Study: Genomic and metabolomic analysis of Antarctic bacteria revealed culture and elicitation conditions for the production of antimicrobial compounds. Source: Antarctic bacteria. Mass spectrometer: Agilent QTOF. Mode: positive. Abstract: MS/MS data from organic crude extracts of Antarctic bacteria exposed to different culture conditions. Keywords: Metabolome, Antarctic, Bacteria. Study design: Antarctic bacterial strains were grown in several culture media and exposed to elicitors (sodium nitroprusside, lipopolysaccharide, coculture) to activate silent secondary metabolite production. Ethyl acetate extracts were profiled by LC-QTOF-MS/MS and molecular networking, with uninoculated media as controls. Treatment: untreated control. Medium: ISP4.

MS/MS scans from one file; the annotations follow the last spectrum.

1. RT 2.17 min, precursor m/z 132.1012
58.065/650 (C3H8N+ loss of C3H6O2)
59.073/484
60.080/245 (C3H10N+ loss of C3H4O2)
73.029/259 (C3H5O2+ loss of C3H9N)
77.040/48
91.052/15
93.068/27
114.089/15
119.988/14
120.052/22
132.101/999 (C6H14NO2+ precursor)
2. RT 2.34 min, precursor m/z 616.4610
55.053/64 (C4H7+)
57.069/208 (C4H9+)
71.086/211 (C5H11+)
72.091/64
73.064/110 (C4H9O+)
85.101/376 (C6H13+)
86.102/43
87.042/27
89.061/999 (C4H9O2+)
113.056/53
117.087/35
133.090/132
134.088/66
3. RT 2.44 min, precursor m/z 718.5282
57.069/154 (C4H9+)
71.084/270 (C5H11+)
73.067/121
81.070/51 (C6H9+)
85.101/213 (C6H13+)
87.042/79
89.060/999 (C4H9O2+)
91.078/60
99.116/73 (C7H15+)
111.120/94
133.087/465 (C6H13O3+)
177.114/96
177.125/84
199.195/50
4. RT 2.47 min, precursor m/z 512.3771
57.069/773 (C4H9+)
59.050/322 (C3H7O+)
71.088/214
85.101/97 (C6H13+)
87.045/446 (C4H7O2+)
89.059/944 (C4H9O2+)
103.039/999 (C4H7O3+)
103.072/149
104.041/90
117.094/101
133.083/121
134.090/82
147.100/89 (C7H15O3+)
190.132/83
5. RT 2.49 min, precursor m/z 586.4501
71.088/180
83.085/123 (C6H11+)
85.102/570 (C6H13+)
89.058/999 (C4H9O2+)
117.093/193
133.086/530 (C6H13O3+)
135.097/267
161.116/122 (C8H17O3+)
177.115/541
221.133/119 (C17H17+)
243.234/246
265.159/131 (C19H21O+)
353.208/185
570.426/207
6. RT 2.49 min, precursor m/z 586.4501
55.053/101 (C4H7+)
57.070/505 (C4H9+)
58.072/105
71.048/143 (C4H7O+)
71.086/592 (C5H11+)
72.078/191
85.102/240 (C6H13+)
87.046/111
89.058/999 (C4H9O2+)
90.062/335
111.119/136
119.083/102
133.085/363 (C6H13O3+)
495.290/81
7. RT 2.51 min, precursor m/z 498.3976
57.069/72 (C4H9+)
69.067/80
71.088/46
89.059/169 (C4H9O2+)
155.177/74
199.182/42
221.141/36
266.173/37 (C15H24NO3+)
327.195/92
481.372/632 (C25H53O8+ loss of NH3)
482.376/115
483.386/83
484.252/32
498.398/999 (C25H56NO8+ precursor)
8. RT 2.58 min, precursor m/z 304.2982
57.070/112 (C4H9+)
58.065/412 (C3H8N+)
65.036/55
82.070/38
91.054/999 (C7H7+)
92.055/30
212.243/74
9. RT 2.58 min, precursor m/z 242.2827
55.053/52 (C4H7+ loss of C12H29N)
57.070/999 (C4H9+ loss of C12H27N)
58.071/65
59.046/71
59.077/56
71.086/679 (C5H11+ loss of C11H25N)
72.089/101
85.099/368 (C6H13+ loss of C10H23N)
86.107/55
157.910/50
191.137/33
206.050/33
214.954/32
242.285/84 (C16H36N+ precursor)
10. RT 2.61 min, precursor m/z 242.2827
57.070/999 (C4H9+ loss of C12H27N)
58.069/87
71.085/828 (C5H11+ loss of C11H25N)
85.024/56
85.099/227
97.101/20
139.074/56
172.952/33
209.007/100
228.036/24
11. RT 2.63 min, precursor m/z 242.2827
53.062/7
57.070/221 (C4H9+ loss of C12H27N)
71.086/176 (C5H11+ loss of C11H25N)
85.099/30
86.106/15
99.116/19 (C7H15+ loss of C9H21N)
127.153/21
141.166/33
242.283/999 (C16H36N+ precursor)
12. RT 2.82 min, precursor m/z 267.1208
57.070/251 (C4H9+)
67.057/309
71.050/242 (C4H7O+ loss of C10H12O4)
71.088/226
72.089/101
82.073/107
83.082/102
95.082/377
97.102/271 (C7H13+ loss of C7H6O5)
101.063/127
107.049/999 (C7H7O+ loss of C7H12O4)
108.055/165
109.101/190 (C8H13+ loss of C6H6O5)
199.084/90
13. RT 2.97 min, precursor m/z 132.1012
55.016/24
58.065/999 (C3H8N+ loss of C3H6O2)
59.073/878
60.081/301 (C3H10N+ loss of C3H4O2)
61.089/36
73.029/223 (C3H5O2+ loss of C3H9N)
74.030/46
75.065/39
79.053/128 (C6H7+ loss of 2 H2O + NH3)
132.101/812 (C6H14NO2+ precursor)
14. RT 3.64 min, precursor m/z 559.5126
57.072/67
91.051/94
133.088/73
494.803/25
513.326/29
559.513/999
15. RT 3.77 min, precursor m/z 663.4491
57.070/39
327.069/31
439.196/58
439.213/39
495.263/306 (C30H40O4P+ loss of C12H24)
496.273/50
551.329/543 (C34H48O4P+ loss of C8H16)
552.327/199
553.332/37
607.391/743 (C38H56O4P+ loss of C4H8)
608.396/375
609.387/72
609.411/71
663.454/999 (C42H64O4P+ precursor)
16. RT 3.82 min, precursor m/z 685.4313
59.049/99 (C3H7O+)
89.059/55
155.108/10
195.097/30
234.100/104
498.155/11
527.352/21
681.532/28
685.432/999 (C42H63NaO4P+ precursor)
17. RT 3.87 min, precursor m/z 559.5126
178.123/10 (C11H16NO+)
278.221/143
458.292/26
464.546/35
515.318/73
559.512/999 (C34H68N2NaO2+ precursor)
18. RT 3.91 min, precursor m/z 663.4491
57.070/449
70.064/79
71.084/66
264.121/79
327.082/132
383.135/224
439.199/564 (C26H32O4P+)
440.201/347
495.265/999 (C30H40O4P+ loss of C12H24)
496.269/439
497.278/107 (C30H42O4P+ loss of C12H22)
506.152/73
551.327/252 (C34H48O4P+ loss of C8H16)
552.328/72
19. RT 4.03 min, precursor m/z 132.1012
58.065/999 (C3H8N+ loss of C3H6O2)
59.075/296
60.081/812 (C3H10N+ loss of C3H4O2)
71.074/66
73.030/719
117.075/97
132.102/700 (C6H14NO2+ precursor)
20. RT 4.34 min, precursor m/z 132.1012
53.940/33
58.065/999 (C3H8N+ loss of C3H6O2)
59.073/799
60.081/281 (C3H10N+ loss of C3H4O2)
61.925/36
70.063/32
73.029/464 (C3H5O2+ loss of C3H9N)
77.040/97
79.056/32
90.904/122
132.102/404 (C6H14NO2+ precursor)

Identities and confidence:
1 (132.1012): The ion is C6H14NO2+. Class: Organonitrogen compounds. Estimated probability 1.00.
Possible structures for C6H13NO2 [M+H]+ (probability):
  Beta-alanine betaine, C[N+](C)(C)CCC(=O)[O-] 0.45
  none of these 0.55
2 (616.4610): Likely formula C30H62O11 ([M+NH4]+, ion C30H66NO11+). Class: Organooxygen compounds. Estimated probability 0.96.
Possible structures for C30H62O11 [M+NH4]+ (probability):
  CCCCCCCCCCOCCOCCOCCOCCOCCOCCOCCOCCOCCOCCO 0.46
  none of these 0.54
3 (718.5282): Likely formula C35H72O13 ([M+NH4]+, ion C35H76NO13+). Class: Organooxygen compounds. Estimated probability 0.96.
Possible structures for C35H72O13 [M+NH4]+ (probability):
  CCCCCCCCCCCOCCOCCOCCOCCOCCOCCOCCOCCOCCOCCOCCOCCO 0.48
  none of these 0.52
4 (512.3771): Likely formula C25H50O9 ([M+NH4]+, ion C25H54NO9+). Class: Carboxylic acids and derivatives. Estimated probability 0.96.
Possible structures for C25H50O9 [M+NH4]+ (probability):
  CCCCCCCCCCCOCCOCCOCCOCCOCCOCCOCC(=O)O 0.46
  CCCCCCCCCCOCCOCCOCCOCCOCCOCCOCC(=O)OC 0.03
  none of these 0.51
5 (586.4501): The ion is C29H64NO10+. Class: Organooxygen compounds. Estimated probability 1.00.
6 (586.4501): Likely formula C29H60O10 ([M+NH4]+, ion C29H64NO10+). Class: Organooxygen compounds.
Possible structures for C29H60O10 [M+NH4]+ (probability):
  CCCCCCCCCCCOCCOCCOCCOCCOCCOCCOCCOCCOCCO 0.52
  none of these 0.48
7 (498.3976): Likely formula C25H52O8 ([M+NH4]+, ion C25H56NO8+). Class: Organooxygen compounds.
Possible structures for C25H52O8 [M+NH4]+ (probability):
  CCCCCCCCCCCOCCOCCOCCOCCOCCOCCOCCO 0.47
  none of these 0.53
8 (304.2982): Benzododecinium, CCCCCCCCCCCC[N+](C)(C)Cc1ccccc1 or a close isomer (C21H38N, [M]+). Class: Benzene and substituted derivatives.
Possible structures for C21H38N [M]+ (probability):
  Benzododecinium, CCCCCCCCCCCC[N+](C)(C)Cc1ccccc1 0.95
  none of these 0.05
9 (242.2827): The ion is C16H36N+. Class: Organonitrogen compounds. Estimated probability 1.00.
10 (242.2827): The ion is C16H36N+. Class: Organonitrogen compounds.
11 (242.2827): The ion is C16H36N+. Class: Organonitrogen compounds. Estimated probability 1.00.
12 (267.1208): The ion is C14H19O5+.
13 (132.1012): The ion is C6H14NO2+. Class: Organonitrogen compounds.
Possible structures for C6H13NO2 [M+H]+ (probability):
  Beta-alanine betaine, C[N+](C)(C)CCC(=O)[O-] 0.45
  none of these 0.55
14 (559.5126): Likely formula C34H68N2O2 ([M+Na]+, ion C34H68N2NaO2+). Class: Fatty Acyls. This ion alone may not settle the call.
15 (663.4491): C42H63O4P, [M+H]+: Tris(2,4-di-tert-butylphenyl)phosphate or an isomer (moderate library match). CC(C)(C)c1ccc(OP(=O)(Oc2ccc(C(C)(C)C)cc2C(C)(C)C)Oc2ccc(C(C)(C)C)cc2C(C)(C)C)c(C(C)(C)C)c1. (Organic acids and derivatives > Organic phosphoric acids and derivatives)
16 (685.4313): The ion is C42H63NaO4P+. This ion alone may not settle the call.
17 (559.5126): Likely formula C34H68N2O2 ([M+Na]+, ion C34H68N2NaO2+). This ion alone may not settle the call. Estimated probability 0.91.
18 (663.4491): Formula C42H63O4P, ion [M+H]+. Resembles Tris(2,4-di-tert-butylphenyl)phosphate (CC(C)(C)c1ccc(OP(=O)(Oc2ccc(C(C)(C)C)cc2C(C)(C)C)Oc2ccc(C(C)(C)C)cc2C(C)(C)C)c(C(C)(C)C)c1) but not peak for peak; possibly an isomer. Class: Organic acids and derivatives > Organic phosphoric acids and derivatives.
19 (132.1012): The ion is C6H14NO2+. Class: Organonitrogen compounds.
Possible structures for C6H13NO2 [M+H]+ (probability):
  Beta-alanine betaine, C[N+](C)(C)CCC(=O)[O-] 0.53
  none of these 0.47
20 (132.1012): The ion is C6H14NO2+. Class: Organonitrogen compounds.
Possible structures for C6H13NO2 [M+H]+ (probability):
  Beta-alanine betaine, C[N+](C)(C)CCC(=O)[O-] 0.53
  none of these 0.47
